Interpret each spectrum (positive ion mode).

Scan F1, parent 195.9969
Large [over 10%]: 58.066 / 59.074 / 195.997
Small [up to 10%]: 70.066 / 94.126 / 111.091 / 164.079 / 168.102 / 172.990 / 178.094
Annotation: Unknown. Elutes at 2061 s.

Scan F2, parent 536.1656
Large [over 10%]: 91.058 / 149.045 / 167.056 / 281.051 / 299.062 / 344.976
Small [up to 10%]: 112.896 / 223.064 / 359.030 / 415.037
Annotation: Not annotated. Elutes at 2117 s.

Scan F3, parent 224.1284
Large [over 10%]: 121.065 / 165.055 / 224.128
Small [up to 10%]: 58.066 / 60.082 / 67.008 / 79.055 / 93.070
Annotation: Ion formula C12H18NO3+; adduct and structure open. Estimated probability 1.00. Elutes at 2079 s.
Annotated peaks: 224.128 precursor; 165.055 C9H9O3+; 121.065 C8H9O+; 93.070 C7H9+; 79.055 C6H7+; 60.082 C3H10N+; 58.066 C3H8N+

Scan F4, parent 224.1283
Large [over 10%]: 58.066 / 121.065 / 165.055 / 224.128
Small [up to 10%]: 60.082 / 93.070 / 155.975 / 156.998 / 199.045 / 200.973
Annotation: Ion formula C12H18NO3+; adduct and structure open. Estimated probability 1.00. Elutes at 2142 s.
Annotated peaks: 224.128 precursor; 165.055 C9H9O3+; 121.065 C8H9O+; 93.070 C7H9+; 60.082 C3H10N+; 58.066 C3H8N+

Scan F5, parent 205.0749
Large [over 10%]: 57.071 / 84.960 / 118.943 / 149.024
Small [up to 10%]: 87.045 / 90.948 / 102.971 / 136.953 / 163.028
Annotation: No confident match or formula. Elutes at 2060 s.

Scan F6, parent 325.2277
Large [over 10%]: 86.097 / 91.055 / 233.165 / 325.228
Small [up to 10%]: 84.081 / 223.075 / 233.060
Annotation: Ion formula C21H29N2O+; adduct and structure open. Estimated probability 1.00. Elutes at 2055 s.
Annotated peaks: 325.228 precursor; 233.165 C14H21N2O+; 91.055 C7H7+; 86.097 C5H12N+; 84.081 C5H10N+

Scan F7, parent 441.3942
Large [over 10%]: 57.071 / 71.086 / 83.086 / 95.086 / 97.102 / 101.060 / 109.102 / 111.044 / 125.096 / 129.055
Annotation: C27H53O4+; most likely C27H52O4 as [M+H]+. No structure assigned. Estimated probability 0.98. Elutes at 2032 s.
Annotated peaks: 129.055 C6H9O3+; 125.096 C8H13O+; 111.044 C6H7O2+; 109.102 C8H13+; 101.060 C5H9O2+; 97.102 C7H13+; 95.086 C7H11+; 83.086 C6H11+; 71.086 C5H11+; 57.071 C4H9+

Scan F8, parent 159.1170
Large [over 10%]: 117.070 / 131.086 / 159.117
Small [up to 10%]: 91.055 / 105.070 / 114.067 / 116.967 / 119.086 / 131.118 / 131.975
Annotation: Ion formula C12H15+; adduct and structure open. Estimated probability 0.97. Elutes at 2087 s.
Annotated peaks: 159.117 precursor; 131.086 C10H11+; 119.086 C9H11+; 117.070 C9H9+; 105.070 C8H9+; 91.055 C7H7+

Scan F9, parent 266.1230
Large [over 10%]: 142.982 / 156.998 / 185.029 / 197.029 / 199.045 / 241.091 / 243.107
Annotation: No confident match or formula. Elutes at 2108 s.

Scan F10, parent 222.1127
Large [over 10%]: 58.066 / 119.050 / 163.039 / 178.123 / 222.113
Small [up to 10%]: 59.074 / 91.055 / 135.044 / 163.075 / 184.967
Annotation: Ion formula C12H16NO3+; adduct and structure open. Estimated probability 1.00. Elutes at 2114 s.
Candidates for C12H16NO3 [M]+, with the chance of each: 0.09 C[N+](C)(C)CC(=O)c1ccc(C(=O)O)cc1 (in silico); 0.07 C[N+](C)(C)C(C(=O)O)C(=O)c1ccccc1 (in silico); 0.84 none of these
Annotated peaks: 222.113 precursor; 178.123 C11H16NO+; 163.075 C10H11O2+; 163.039 C9H7O3+; 119.050 C8H7O+; 58.066 C3H8N+

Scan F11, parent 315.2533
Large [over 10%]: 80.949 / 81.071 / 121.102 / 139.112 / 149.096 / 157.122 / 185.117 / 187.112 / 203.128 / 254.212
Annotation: Level 3: C18H34O4 | [M+H]+ | Dibutyl sebacate or isomer | CCCCOC(=O)CCCCCCCCC(=O)OCCCC. Elutes at 2035 s.
Annotated peaks: 203.128 C10H19O4+; 185.117 C10H17O3+; 157.122 C9H17O2+; 149.096 C10H13O+; 139.112 C9H15O+; 121.102 C9H13+; 81.071 C6H9+

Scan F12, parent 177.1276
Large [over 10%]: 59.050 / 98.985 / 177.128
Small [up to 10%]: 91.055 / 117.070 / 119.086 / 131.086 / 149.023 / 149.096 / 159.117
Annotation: Ion formula C12H17O+; adduct and structure open. Estimated probability 0.98. Elutes at 2051 s.
Annotated peaks: 177.128 precursor; 159.117 C12H15+; 149.096 C10H13O+; 131.086 C10H11+; 119.086 C9H11+; 117.070 C9H9+; 91.055 C7H7+; 59.050 C3H7O+

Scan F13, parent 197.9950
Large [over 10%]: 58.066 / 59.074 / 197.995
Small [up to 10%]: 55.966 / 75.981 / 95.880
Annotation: Unassigned. Elutes at 2100 s.

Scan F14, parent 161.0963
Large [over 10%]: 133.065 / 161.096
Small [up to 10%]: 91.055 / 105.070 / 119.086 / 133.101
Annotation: Ion formula C11H13O+; adduct and structure open. Estimated probability 1.00. Elutes at 2123 s.
Annotated peaks: 161.096 precursor; 133.101 C10H13+; 133.065 C9H9O+; 119.086 C9H11+; 105.070 C8H9+

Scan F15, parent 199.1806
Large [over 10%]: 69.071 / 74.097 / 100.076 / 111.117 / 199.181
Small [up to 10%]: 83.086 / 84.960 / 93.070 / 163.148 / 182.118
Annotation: C11H23N2O+; most likely C11H22N2O as [M+H]+. No structure assigned. Class: Organic carbonic acids and derivatives. Estimated probability 0.95. Elutes at 2052 s.
Candidates for C11H22N2O [M+H]+, with the chance of each: 0.17 3-cyclohexyl-1,1-diethylurea, CCN(CC)C(=O)NC1CCCCC1; 0.83 none of these
Annotated peaks: 199.181 precursor; 111.117 C8H15+; 100.076 C5H10NO+; 93.070 C7H9+; 83.086 C6H11+; 74.097 C4H12N+; 69.071 C5H9+

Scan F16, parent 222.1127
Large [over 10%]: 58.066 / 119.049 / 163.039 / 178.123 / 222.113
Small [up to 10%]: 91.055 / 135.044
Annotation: Ion formula C12H16NO3+; adduct and structure open. Estimated probability 1.00. Elutes at 2048 s.
Candidates for C12H16NO3 [M]+, with the chance of each: 0.09 C[N+](C)(C)CC(=O)c1ccc(C(=O)O)cc1 (in silico); 0.07 C[N+](C)(C)C(C(=O)O)C(=O)c1ccccc1 (in silico); 0.84 none of these
Annotated peaks: 222.113 precursor; 178.123 C11H16NO+; 163.039 C9H7O3+; 135.044 C8H7O2+; 119.049 C8H7O+; 91.055 C7H7+; 58.066 C3H8N+

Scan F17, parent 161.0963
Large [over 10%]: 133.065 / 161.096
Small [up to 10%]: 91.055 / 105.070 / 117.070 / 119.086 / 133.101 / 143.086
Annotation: Ion formula C11H13O+; adduct and structure open. Estimated probability 1.00. Elutes at 2028 s.
Annotated peaks: 161.096 precursor; 133.101 C10H13+; 133.065 C9H9O+; 119.086 C9H11+; 105.070 C8H9+; 91.055 C7H7+

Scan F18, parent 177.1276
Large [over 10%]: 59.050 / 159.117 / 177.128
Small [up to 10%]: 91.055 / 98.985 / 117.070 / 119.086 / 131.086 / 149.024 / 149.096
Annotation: Ion formula C12H17O+; adduct and structure open. Estimated probability 0.98. Elutes at 2116 s.
Annotated peaks: 177.128 precursor; 159.117 C12H15+; 149.096 C10H13O+; 131.086 C10H11+; 119.086 C9H11+; 117.070 C9H9+; 91.055 C7H7+; 59.050 C3H7O+

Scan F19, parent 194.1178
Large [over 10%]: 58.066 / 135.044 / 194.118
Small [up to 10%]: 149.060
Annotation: C11H16NO2+; most likely C11H15NO2 as [M+H]+. No structure assigned. Estimated probability 0.92. Elutes at 2042 s.
Candidates for C11H15NO2 [M+H]+, with the chance of each: 0.25 1,3-Benzodioxolylbutanamine, CCC(N)Cc1ccc2c(c1)OCO2; 0.05 3-[[ethyl(methyl)amino]methyl]benzoic acid, CCN(C)Cc1cccc(C(=O)O)c1; 0.70 none of these
Annotated peaks: 194.118 precursor; 135.044 C8H7O2+; 58.066 C3H8N+

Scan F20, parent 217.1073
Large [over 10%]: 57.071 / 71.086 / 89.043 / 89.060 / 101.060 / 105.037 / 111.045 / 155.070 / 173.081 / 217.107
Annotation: Best ion formula, uncertain: C10H17O5+. Estimated probability 0.65. Elutes at 2130 s.
Annotated peaks: 217.107 precursor; 173.081 C8H13O4+; 155.070 C8H11O3+; 111.045 C6H7O2+; 101.060 C5H9O2+; 89.060 C4H9O2+; 71.086 C5H11+; 57.071 C4H9+

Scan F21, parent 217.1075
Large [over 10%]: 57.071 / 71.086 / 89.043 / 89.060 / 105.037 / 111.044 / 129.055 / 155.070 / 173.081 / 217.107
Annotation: Best ion formula, uncertain: C10H17O5+. Estimated probability 0.55. Elutes at 2035 s.
Annotated peaks: 217.107 precursor; 173.081 C8H13O4+; 155.070 C8H11O3+; 129.055 C6H9O3+; 111.044 C6H7O2+; 89.060 C4H9O2+; 71.086 C5H11+; 57.071 C4H9+

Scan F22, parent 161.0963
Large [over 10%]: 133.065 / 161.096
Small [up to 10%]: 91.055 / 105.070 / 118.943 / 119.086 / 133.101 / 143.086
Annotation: Ion formula C11H13O+; adduct and structure open. Estimated probability 1.00. Elutes at 2092 s.
Annotated peaks: 161.096 precursor; 133.101 C10H13+; 133.065 C9H9O+; 119.086 C9H11+; 105.070 C8H9+; 91.055 C7H7+

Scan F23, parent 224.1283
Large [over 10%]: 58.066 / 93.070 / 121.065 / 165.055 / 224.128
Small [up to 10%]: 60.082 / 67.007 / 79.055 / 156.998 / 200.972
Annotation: Ion formula C12H18NO3+; adduct and structure open. Estimated probability 1.00. Elutes at 2111 s.
Annotated peaks: 224.128 precursor; 165.055 C9H9O3+; 121.065 C8H9O+; 93.070 C7H9+; 79.055 C6H7+; 60.082 C3H10N+; 58.066 C3H8N+

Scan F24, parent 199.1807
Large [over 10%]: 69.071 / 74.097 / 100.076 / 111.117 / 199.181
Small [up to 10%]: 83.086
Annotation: C11H23N2O+; most likely C11H22N2O as [M+H]+. No structure assigned. Estimated probability 0.94. Elutes at 2117 s.
Candidates for C11H22N2O [M+H]+, with the chance of each: 0.17 3-cyclohexyl-1,1-diethylurea, CCN(CC)C(=O)NC1CCCCC1; 0.83 none of these
Annotated peaks: 199.181 precursor; 111.117 C8H15+; 100.076 C5H10NO+; 83.086 C6H11+; 74.097 C4H12N+; 69.071 C5H9+

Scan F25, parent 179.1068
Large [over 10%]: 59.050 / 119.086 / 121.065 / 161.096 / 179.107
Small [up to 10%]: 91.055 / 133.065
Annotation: C11H15O2+; most likely C11H14O2 as [M+H]+. No structure assigned. Estimated probability 0.96. Elutes at 2083 s.
Candidates for C11H14O2 [M+H]+, with the chance of each: 0.31 1-[4-(2-hydroxypropan-2-yl)phenyl]ethanone, CC(=O)c1ccc(C(C)(C)O)cc1; 0.08 1-[3-(2-hydroxypropan-2-yl)phenyl]ethanone, CC(=O)c1cccc(C(C)(C)O)c1; 0.61 none of these
Annotated peaks: 179.107 precursor; 161.096 C11H13O+; 133.065 C9H9O+; 121.065 C8H9O+; 119.086 C9H11+; 91.055 C7H7+; 59.050 C3H7O+

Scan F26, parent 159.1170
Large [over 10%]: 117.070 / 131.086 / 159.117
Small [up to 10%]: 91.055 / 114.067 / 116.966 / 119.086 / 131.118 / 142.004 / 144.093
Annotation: Ion formula C12H15+; adduct and structure open. Estimated probability 0.97. Elutes at 2119 s.
Annotated peaks: 159.117 precursor; 131.086 C10H11+; 119.086 C9H11+; 117.070 C9H9+; 91.055 C7H7+

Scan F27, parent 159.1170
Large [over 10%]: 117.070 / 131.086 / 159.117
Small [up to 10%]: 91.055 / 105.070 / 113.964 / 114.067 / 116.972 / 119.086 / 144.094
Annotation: Ion formula C12H15+; adduct and structure open. Estimated probability 0.97. Elutes at 2055 s.
Annotated peaks: 159.117 precursor; 131.086 C10H11+; 119.086 C9H11+; 117.070 C9H9+; 105.070 C8H9+; 91.055 C7H7+

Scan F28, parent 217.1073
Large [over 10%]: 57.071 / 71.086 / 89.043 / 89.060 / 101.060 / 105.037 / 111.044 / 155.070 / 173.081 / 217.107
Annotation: Best ion formula, uncertain: C10H17O5+. Estimated probability 0.65. Elutes at 2098 s.
Annotated peaks: 217.107 precursor; 173.081 C8H13O4+; 155.070 C8H11O3+; 111.044 C6H7O2+; 101.060 C5H9O2+; 89.060 C4H9O2+; 71.086 C5H11+; 57.071 C4H9+

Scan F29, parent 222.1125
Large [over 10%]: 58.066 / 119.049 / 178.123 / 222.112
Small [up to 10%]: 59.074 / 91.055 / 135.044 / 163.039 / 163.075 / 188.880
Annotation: Ion formula C12H16NO3+; adduct and structure open. Estimated probability 1.00. Elutes at 2081 s.
Candidates for C12H16NO3 [M]+, with the chance of each: 0.09 C[N+](C)(C)CC(=O)c1ccc(C(=O)O)cc1 (in silico); 0.07 C[N+](C)(C)C(C(=O)O)C(=O)c1ccccc1 (in silico); 0.84 none of these
Annotated peaks: 222.112 precursor; 178.123 C11H16NO+; 163.039 C9H7O3+; 135.044 C8H7O2+; 119.049 C8H7O+; 58.066 C3H8N+

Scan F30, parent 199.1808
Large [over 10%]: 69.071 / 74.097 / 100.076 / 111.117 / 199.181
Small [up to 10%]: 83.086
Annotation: C11H23N2O+; most likely C11H22N2O as [M+H]+. No structure assigned. Class: Organic carbonic acids and derivatives. Estimated probability 0.96. Elutes at 2085 s.
Candidates for C11H22N2O [M+H]+, with the chance of each: 0.17 3-cyclohexyl-1,1-diethylurea, CCN(CC)C(=O)NC1CCCCC1; 0.83 none of these
Annotated peaks: 199.181 precursor; 111.117 C8H15+; 100.076 C5H10NO+; 83.086 C6H11+; 74.097 C4H12N+; 69.071 C5H9+

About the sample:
Source given for the study: Bathymodiolus antarcticus|1684310
MS platform: Q Exactive
Preparation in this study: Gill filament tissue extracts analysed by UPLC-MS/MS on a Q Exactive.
Material: gill filament
Data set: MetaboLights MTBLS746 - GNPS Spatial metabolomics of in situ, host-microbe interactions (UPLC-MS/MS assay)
Tags: GNPS Metabolomics MetaboLights
